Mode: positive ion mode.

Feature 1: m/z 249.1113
50-100%: [83.013 [C4H3O2+ (C10H14O2 lost)],95.049 [C6H7O+ (C8H10O3 lost)],179.034 [C9H7O4+ (C5H10 lost)]]
15-50%: [83.049 [C5H7O+ (C9H10O3 lost)],79.054 [C6H7+ (C8H10O4 lost)],137.023 [C7H5O3+ (C7H12O lost)],91.054 [C7H7+ (C7H10O4 lost)],67.055 [C5H7+ (C9H10O4 lost)],181.050 [C9H9O4+ (C5H8 lost)],221.117 [C13H17O3+ (CO lost)],115.055 [C9H7+ (C5H10O4 lost)],165.090,65.038 [C5H5+ (C9H12O4 lost)],197.045,109.029 [C6H5O2+ (C8H12O2 lost)],165.055 [C9H9O3+ (C5H8O lost)],141.071 [C11H9+ (C3H8O4 lost)],128.063,93.034 [C6H5O+ (C8H12O3 lost)],137.060 [C8H9O2+ (C6H8O2 lost)],191.069 [C11H11O3+ (C3H6O lost)],205.087 [C12H13O3+ (C2H4O lost)]]
Interpretation: The ion is C14H17O4+. Retention time: 9.2 min.

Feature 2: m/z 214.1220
50-100%: [214.123 [C14H16NO+ (precursor)]]
15-50%: [183.068,180.081 [C13H10N+ (CH6O lost)]]
0-15%: [184.075 [C12H10NO+ (C2H6 lost)],166.065 [C12H8N+ (C2H8O lost)],198.091 [C13H12NO+ (CH4 lost)],152.062 [C12H8+•],181.087,140.050 [C10H6N+ (C4H10O lost)],199.099 [C13H13NO+•],153.069 [C12H9+ (C2H7NO lost)],154.066 [C11H8N+ (C3H8O lost)],167.073 [C12H9N+•],165.058,170.060 [C11H8NO+ (C3H8 lost)],130.065 [C9H8N+ (C5H8O lost)],115.055 [C9H7+ (C5H9NO lost)],117.057 [C8H7N+•],169.052,179.085 [C14H11+ (H2O + NH3 lost)],103.054 [C8H7+ (C6H9NO lost)],116.050 [C8H6N+ (C6H10O lost)]]
Interpretation: The ion is best explained as C14H16NO+. Retention time: 8.4 min.

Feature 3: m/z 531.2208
50-100%: [265.107 [C14H17O5+],155.071 [C8H11O3+],247.097 [C14H15O4+]]
15-50%: [179.034 [C9H7O4+],137.060 [C8H9O2+],513.212 [C28H33O9+ (H2O lost)],249.112 [C14H17O4+],95.049 [C6H7O+],193.050 [C10H9O4+],495.201 [C28H31O8+ (2 H2O lost)],531.222 [C28H35O10+ (precursor)],181.050 [C9H9O4+],267.123 [C14H19O5+],477.191 [C28H29O7+ (3 H2O lost)],219.102 [C13H15O3+]]
0-15%: [251.128 [C14H19O4+],203.107 [C13H15O2+],231.102 [C14H15O3+],266.111,197.045 [C9H9O5+],153.055 [C8H9O3+],151.039 [C8H7O3+]]
Interpretation: The ion is C28H35O10+. Retention time: 9.2 min.

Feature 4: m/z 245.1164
50-100%: [151.039 [C8H7O3+ (C7H10 lost)],245.118 [C15H17O3+ (precursor)],190.063 [C11H10O3+•]]
0-15%: [191.068,100.076,152.043,95.049 [C6H7O+ (C9H10O2 lost)],67.054,123.044,161.060,147.045]
Interpretation: C15H17O3+; most likely C15H16O3 as [M+H]+. No structure assigned. Retention time: 8.8 min.
Possible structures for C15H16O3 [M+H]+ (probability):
- CC=CCCc1cc(=O)c2c(C)cc(O)cc2o1 (in silico) (9%)
- CC=CCCc1cc(=O)c2c(O)cc(C)cc2o1 (in silico) (5%)
- other (86%)

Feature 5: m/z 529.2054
50-100%: [265.107 [C14H17O5+],511.196 [C28H31O9+ (H2O lost)],529.206 [C28H33O10+ (precursor)],247.096 [C14H15O4+]]
15-50%: [179.034 [C9H7O4+],493.185 [C28H29O8+ (2 H2O lost)],512.199,95.049 [C6H7O+],219.102 [C13H15O3+]]
0-15%: [173.096 [C12H13O+],266.110,475.175 [C28H27O7+ (3 H2O lost)],494.189,197.045 [C9H9O5+],191.107 [C12H15O2+],205.086 [C12H13O3+],135.044 [C8H7O2+],151.039 [C8H7O3+],153.018 [C7H5O4+],137.060 [C8H9O2+],248.100,181.049 [C9H9O4+]]
Interpretation: The ion is C28H33O10+. Class: Organooxygen compounds. Retention time: 8.6 min.

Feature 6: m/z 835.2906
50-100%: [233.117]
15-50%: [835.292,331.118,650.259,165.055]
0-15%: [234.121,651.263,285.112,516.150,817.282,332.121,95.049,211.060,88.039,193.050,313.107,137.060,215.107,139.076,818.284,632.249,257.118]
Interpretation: No annotation. Retention time: 8.7 min.

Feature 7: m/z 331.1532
50-100%: [95.049 [C6H7O+]]
15-50%: [249.113 [C14H17O4+ (C5H6O lost)],67.055 [C5H7+],203.107 [C13H15O2+ (C6H8O3 lost)]]
0-15%: [137.060 [C8H9O2+ (C11H14O3 lost)],181.050 [C9H9O4+ (C10H14O lost)],135.044 [C8H7O2+ (C11H16O3 lost)],83.013 [C4H3O2+],153.055 [C8H9O3+ (C11H14O2 lost)],96.053,245.081 [C14H13O4+ (C5H10O lost)],300.160,175.076 [C11H11O2+ (C8H12O3 lost)],65.038 [C5H5+],217.086 [C13H13O3+ (C6H10O2 lost)],105.071 [C8H9+],193.086 [C11H13O3+ (C8H10O2 lost)],79.054 [C6H7+],91.055 [C7H7+],177.055 [C10H9O3+ (C9H14O2 lost)],125.059 [C7H9O2+],121.065 [C8H9O+]]
Interpretation: The ion is C19H23O5+. Retention time: 8.5 min.

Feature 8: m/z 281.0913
50-100%: [213.066 [C12H9N2O2+ (C4H4O lost)]]
15-50%: [185.072 [C11H9N2O+ (C5H4O2 lost)],69.034 [C4H5O+]]
0-15%: [214.069,186.056 [C11H8NO2+ (C5H5NO lost)],95.049 [C6H7O+ (C10H6N2O2 lost)],130.066 [C9H8N+ (C7H5NO3 lost)],149.023 [C8H5O3+ (C8H8N2 lost)],158.061 [C10H8NO+ (C6H5NO2 lost)],186.074,144.045,91.054,67.054,191.106,153.019,83.014]
Interpretation: Tentative composition C16H13N2O3+. Retention time: 9.0 min.
Possible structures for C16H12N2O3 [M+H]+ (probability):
- 4,5-Dimethoxycanthin-6-one, COc1c(OC)c2nccc3c4ccccc4n(c1=O)c23 (15%)
- other (85%)

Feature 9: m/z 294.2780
50-100%: [294.279 [C19H36NO+ (precursor)]]
15-50%: [86.060 [C4H8NO+],81.070 [C6H9+],95.086 [C7H11+ (C12H25NO lost)],95.049 [C6H7O+ (C13H29N lost)],79.054 [C6H7+],91.055 [C7H7+],69.070 [C5H9+]]
0-15%: [264.268 [C18H34N+ (CH2O lost)],93.070 [C7H9+],107.086 [C8H11+ (C11H25NO lost)],109.101 [C8H13+ (C11H23NO lost)],67.055 [C5H7+],97.102 [C7H13+ (C12H23NO lost)],82.064 [C5H8N+],68.049 [C4H6N+],105.071 [C8H9+ (C11H27NO lost)],83.086 [C6H11+],94.066 [C6H8N+],147.117 [C11H15+ (C8H21NO lost)],133.102 [C10H13+ (C9H23NO lost)],119.086 [C9H11+ (C10H25NO lost)]]
Interpretation: The ion is C19H36NO+. Retention time: 9.1 min.

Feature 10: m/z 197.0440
50-100%: [179.035 [C9H7O4+ (H2O lost)],151.040 [C8H7O3+ (CH2O2 lost)],137.024 [C7H5O3+ (C2H4O2 lost)]]
15-50%: [83.013 [C4H3O2+ (C5H6O3 lost)],106.065,123.044 [C7H7O2+ (C2H2O3 lost)],93.034 [C6H5O+ (C3H4O4 lost)],109.029 [C6H5O2+ (C3H4O3 lost)],68.997 [C3HO2+ (C6H8O3 lost)],93.057,67.054 [C5H7+ (C4H2O5 lost)],95.051,105.070,197.047]
0-15%: [180.037,72.082,108.019,65.038 [C5H5+ (C4H4O5 lost)],80.049,67.041,113.060 [C6H9O2+ (C3O3 lost)],154.073]
Interpretation: The ion is C9H9O5+. Retention time: 9.0 min.

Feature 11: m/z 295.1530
50-100%: [95.050 [C6H7O+]]
15-50%: [207.066 [C11H11O4+ (C5H12O lost)],249.148 [C15H21O3+ (CH2O2 lost)],67.054 [C5H7+],69.070 [C5H9+],179.071 [C10H11O3+ (C6H12O2 lost)],181.085 [C10H13O3+ (C6H10O2 lost)],105.070 [C8H9+ (C8H14O5 lost)],91.054 [C7H7+],83.013 [C4H3O2+]]
0-15%: [135.081 [C9H11O+ (C7H12O4 lost)],247.133 [C15H19O3+ (CH4O2 lost)],135.044 [C8H7O2+ (C8H16O3 lost)],79.054 [C6H7+],97.066 [C6H9O+ (C10H14O4 lost)],163.076 [C10H11O2+ (C6H12O3 lost)],277.145 [C16H21O4+ (H2O lost)],205.122 [C13H17O2+ (C3H6O3 lost)],96.053,149.060 [C9H9O2+ (C7H14O3 lost)],137.060 [C8H9O2+ (C8H14O3 lost)],151.076 [C9H11O2+ (C7H12O3 lost)]]
Interpretation: C16H23O5+; most likely C16H22O5 as [M+H]+. No structure assigned. Retention time: 8.5 min.

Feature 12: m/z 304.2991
50-100%: [91.055 [C7H7+],304.300 [C21H38N+ (precursor)]]
15-50%: [212.237 [C14H30N+ (C7H8 lost)]]
0-15%: [92.058,178.032,65.039,95.050,67.054,191.108,115.054,213.242,160.021,258.073,132.044,79.054,189.056,105.071,167.073,80.050]
Interpretation: Benzododecinium, CCCCCCCCCCCC[N+](C)(C)Cc1ccccc1 or a close isomer (C21H38N, [M]+). Retention time: 9.1 min.
Possible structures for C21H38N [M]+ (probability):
- Benzododecinium, CCCCCCCCCCCC[N+](C)(C)Cc1ccccc1 (94%)
- other (6%)

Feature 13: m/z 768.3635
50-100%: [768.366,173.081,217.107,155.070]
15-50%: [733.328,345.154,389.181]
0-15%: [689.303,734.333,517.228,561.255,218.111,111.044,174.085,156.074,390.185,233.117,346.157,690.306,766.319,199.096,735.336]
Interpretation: Unassigned. Retention time: 8.6 min.

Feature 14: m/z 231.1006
50-100%: [165.055 [C9H9O3+ (C5H6 lost)],95.049 [C6H7O+ (C8H8O2 lost)],121.029 [C7H5O2+ (C7H10O lost)]]
15-50%: [163.039 [C9H7O3+ (C5H8 lost)],151.076 [C9H11O2+ (C5H4O lost)],91.055 [C7H7+ (C7H8O3 lost)],67.054 [C5H7+ (C9H8O3 lost)],205.122,79.054 [C6H7+ (C8H8O3 lost)],135.081 [C9H11O+ (C5H4O2 lost)],187.113 [C13H15O+ (CO2 lost)],115.055 [C9H7+ (C5H8O3 lost)],109.065 [C7H9O+ (C7H6O2 lost)],215.107,128.063 [C10H8+•]]
0-15%: [86.060,83.013 [C4H3O2+ (C10H12O lost)],129.071 [C10H9+ (C4H6O3 lost)],181.050,141.070 [C11H9+ (C3H6O3 lost)],204.078 [C12H12O3+•],175.076 [C11H11O2+ (C3H4O lost)]]
Interpretation: The ion is C14H15O3+. Retention time: 8.4 min.

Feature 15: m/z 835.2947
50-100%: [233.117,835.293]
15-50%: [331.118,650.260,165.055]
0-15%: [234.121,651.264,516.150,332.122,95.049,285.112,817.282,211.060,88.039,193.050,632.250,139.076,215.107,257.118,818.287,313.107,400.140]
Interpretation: Unassigned. Retention time: 8.7 min.

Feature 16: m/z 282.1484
50-100%: [95.049 [C6H7O+ (C12H13NO lost)],214.087 [C13H12NO2+ (C5H8 lost)]]
15-50%: [67.054 [C5H7+],158.098]
0-15%: [143.073 [C10H9N+•],240.138 [C16H18NO+ (C2H2O lost)],65.039 [C5H5+],236.143 [C17H18N+ (CH2O2 lost)],144.081 [C10H10N+ (C8H10O2 lost)],215.091,212.106 [C14H14NO+ (C4H6O lost)],115.055 [C9H7+ (C9H13NO2 lost)],178.032,221.120,172.075,264.137,196.074,168.081,142.067,206.097,220.078,220.113]
Interpretation: C18H20NO2+; most likely C18H19NO2 as [M+H]+. No structure assigned. Retention time: 8.5 min.

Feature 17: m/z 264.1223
50-100%: [196.061 [C9H10NO4+ (C5H8 lost)]]
15-50%: [179.034 [C9H7O4+ (C5H11N lost)],137.024 [C7H5O3+ (C7H13NO lost)],178.050 [C9H8NO3+ (C5H10O lost)]]
0-15%: [218.119,246.112 [C14H16NO3+ (H2O lost)],94.065 [C6H8N+ (C8H10O4 lost)],109.029 [C6H5O2+ (C8H13NO2 lost)],197.045,150.056 [C8H8NO2+ (C6H10O2 lost)],83.049 [C5H7O+ (C9H11NO3 lost)],197.065,168.065 [C8H10NO3+ (C6H8O lost)],95.050 [C6H7O+ (C8H11NO3 lost)],65.039 [C5H5+ (C9H13NO4 lost)],180.038,67.054 [C5H7+ (C9H11NO4 lost)],77.039 [C6H5+ (C8H13NO4 lost)],137.059 [C8H9O2+ (C6H9NO2 lost)],68.997 [C3HO2+ (C11H17NO2 lost)],205.083,190.123]
Interpretation: C14H18NO4+; most likely C14H17NO4 as [M+H]+. No structure assigned. Retention time: 8.6 min.

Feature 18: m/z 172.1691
50-100%: [116.107 [C6H14NO+ (C4H8 lost)],172.171 [C10H22NO+ (precursor)]]
15-50%: [130.160 [C8H20N+ (C2H2O lost)]]
0-15%: [74.096 [C4H12N+ (C6H10O lost)],89.039,155.067,77.038,67.054 [C5H7+ (C5H15NO lost)],66.034,134.064,128.062,145.086,128.144,79.054,105.071,107.086,144.095,157.931,110.104,90.975,100.074,103.053]
Interpretation: C10H22NO+; most likely C10H21NO as [M+H]+. No structure assigned. Retention time: 8.5 min.
Possible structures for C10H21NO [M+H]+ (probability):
- N,N-Dibutylacetamide, CCCCN(CCCC)C(C)=O (30%)
- CCC(C)CCCCNC(C)=O (in silico) (3%)
- other (67%)

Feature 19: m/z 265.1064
50-100%: [179.034 [C9H7O4+ (C5H10O lost)],247.097 [C14H15O4+ (H2O lost)]]
15-50%: [219.102 [C13H15O3+ (CH2O2 lost)],83.013 [C4H3O2+ (C10H14O3 lost)],151.039 [C8H7O3+ (C6H10O2 lost)],197.045 [C9H9O5+ (C5H8 lost)],95.049 [C6H7O+ (C8H10O4 lost)]]
0-15%: [191.107 [C12H15O2+ (C2H2O3 lost)],181.050 [C9H9O4+ (C5H8O lost)],248.100,137.024 [C7H5O3+ (C7H12O2 lost)],205.086 [C12H13O3+ (C2H4O2 lost)],91.054 [C7H7+ (C7H10O5 lost)],219.066 [C12H11O4+ (C2H6O lost)],193.050 [C10H9O4+ (C4H8O lost)],83.049 [C5H7O+ (C9H10O4 lost)],180.038,206.057,161.060 [C10H9O2+ (C4H8O3 lost)],65.039 [C5H5+],79.055 [C6H7+ (C8H10O5 lost)],191.071 [C11H11O3+ (C3H6O2 lost)]]
Interpretation: The ion is C14H17O5+. Retention time: 8.9 min.

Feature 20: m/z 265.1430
50-100%: [265.143 [C15H21O4+ (precursor)]]
15-50%: [210.089 [C11H14O4+•],179.034 [C9H7O4+ (C6H14 lost)],83.013 [C4H3O2+ (C11H18O2 lost)],196.060,69.070 [C5H9+ (C10H12O4 lost)],109.065 [C7H9O+ (C8H12O3 lost)],263.129,81.070 [C6H9+ (C9H12O4 lost)]]
0-15%: [151.075 [C9H11O2+ (C6H10O2 lost)],152.082,91.054 [C7H7+ (C8H14O4 lost)],123.117 [C9H15+ (C6H6O4 lost)],137.024 [C7H5O3+ (C8H16O lost)],178.050,79.056,67.054 [C5H7+ (C10H14O4 lost)],95.049 [C6H7O+ (C9H14O3 lost)],121.068,137.059 [C8H9O2+ (C7H12O2 lost)],211.094,139.076 [C8H11O2+ (C7H10O2 lost)]]
Interpretation: C15H21O4+; most likely C15H20O4 as [M+H]+. No structure assigned. Retention time: 8.5 min.

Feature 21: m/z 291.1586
50-100%: [95.049 [C6H7O+ (C11H16O3 lost)],95.086 [C7H11+ (C10H12O4 lost)],91.055 [C7H7+],105.070 [C8H9+ (C9H14O4 lost)],81.070 [C6H9+],291.159 [C17H23O4+ (precursor)]]
15-50%: [83.085 [C6H11+],86.060,69.070 [C5H9+],109.101 [C8H13+ (C9H10O4 lost)],97.065 [C6H9O+ (C11H14O3 lost)],97.102 [C7H13+ (C10H10O4 lost)],137.133 [C10H17+ (C7H6O4 lost)],245.154 [C16H21O2+ (CH2O2 lost)],191.107 [C12H15O2+ (C5H8O2 lost)],133.101 [C10H13+ (C7H10O4 lost)],67.055,149.097 [C10H13O+ (C7H10O3 lost)],96.051,189.091 [C12H13O2+ (C5H10O2 lost)],130.077 [C10H10+•],107.085 [C8H11+ (C9H12O4 lost)]]
Interpretation: The ion is C17H23O4+. Retention time: 9.1 min.

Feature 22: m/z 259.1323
50-100%: [165.055 [C9H9O3+ (C7H10 lost)],259.133 [C16H19O3+ (precursor)]]
15-50%: [204.079 [C12H12O3+•]]
0-15%: [109.065 [C7H9O+ (C9H10O2 lost)],205.083,166.058,81.070 [C6H9+ (C10H10O3 lost)],91.054 [C7H7+ (C9H12O3 lost)],79.054 [C6H7+ (C10H12O3 lost)],137.060,161.060,138.067,151.039,105.071,135.044,95.049,175.075,114.092,83.012,177.054]
Interpretation: The ion is C16H19O3+. Class: Benzopyrans. Retention time: 9.0 min.

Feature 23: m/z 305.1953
50-100%: [111.044 [C6H7O2+ (C9H22O4 lost)],187.097 [C9H15O4+ (C6H14O2 lost)],83.049 [C5H7O+],115.075 [C6H11O2+ (C9H18O4 lost)]]
15-50%: [73.065 [C4H9O+],155.070 [C8H11O3+ (C7H18O3 lost)],143.071 [C7H11O3+ (C8H18O3 lost)],91.055 [C7H7+],89.060 [C4H9O2+]]
0-15%: [97.065 [C6H9O+],188.100,163.135,145.124,101.096 [C6H13O+],113.061,67.055,112.049,93.069 [C7H9+],257.118,95.049 [C6H7O+],99.081 [C6H11O+],74.069]
Interpretation: C15H29O6+; most likely C15H28O6 as [M+H]+. No structure assigned. Class: Fatty Acyls. Retention time: 9.3 min.

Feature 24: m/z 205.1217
50-100%: [205.122 [C13H17O2+ (precursor)]]
0-15%: [91.054 [C7H7+ (C6H10O2 lost)],189.089,95.049 [C6H7O+ (C7H10O lost)],128.062 [C10H8+•],175.075 [C11H11O2+ (C2H6 lost)],76.076,105.070 [C8H9+ (C5H8O2 lost)],115.054 [C9H7+ (C4H10O2 lost)],131.050 [C9H7O+ (C4H10O lost)],79.055 [C6H7+ (C7H10O2 lost)],81.070 [C6H9+ (C7H8O2 lost)],103.055 [C8H7+ (C5H10O2 lost)],190.099 [C12H14O2+•],86.105,147.081 [C10H11O+ (C3H6O lost)],77.039 [C6H5+ (C7H12O2 lost)],93.070 [C7H9+ (C6H8O2 lost)],129.070 [C10H9+ (C3H8O2 lost)],67.054 [C5H7+ (C8H10O2 lost)],155.070,160.055]
Interpretation: The ion is C13H17O2+. Retention time: 8.9 min.

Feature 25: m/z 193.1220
50-100%: [138.068 [C8H10O2+•]]
15-50%: [191.107,193.122 [C12H17O2+ (precursor)],109.065 [C7H9O+ (C5H8O lost)],91.055 [C7H7+ (C5H10O2 lost)]]
0-15%: [95.049 [C6H7O+ (C6H10O lost)],139.073,83.013 [C4H3O2+ (C8H14 lost)],79.054 [C6H7+ (C6H10O2 lost)],161.061,81.070 [C6H9+ (C6H8O2 lost)],119.049 [C8H7O+ (C4H10O lost)],123.044 [C7H7O2+ (C5H10 lost)],115.054 [C9H7+ (C3H10O2 lost)],85.029 [C4H5O2+ (C8H12 lost)],93.070 [C7H9+ (C5H8O2 lost)],137.060 [C8H9O2+ (C4H8 lost)],65.038 [C5H5+ (C7H12O2 lost)],77.039 [C6H5+ (C6H12O2 lost)],130.078,107.085 [C8H11+ (C4H6O2 lost)],110.072]
Interpretation: C12H17O2+; most likely C12H16O2 as [M+H]+. No structure assigned. Retention time: 8.6 min.
Possible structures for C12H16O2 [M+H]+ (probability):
- CC=CCCc1cc(O)c(C)c(O)c1 (in silico) (7%)
- C=C(C)CC1(C)CC(=O)C(C)=CC1=O (3%)
- other (90%)

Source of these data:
Species: Penicillium chrysogenum
MS platform: impact II
Preparation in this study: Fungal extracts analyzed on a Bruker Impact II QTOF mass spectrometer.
Material: fungal extract
Study: Set of Amazonian fungal strains part 3
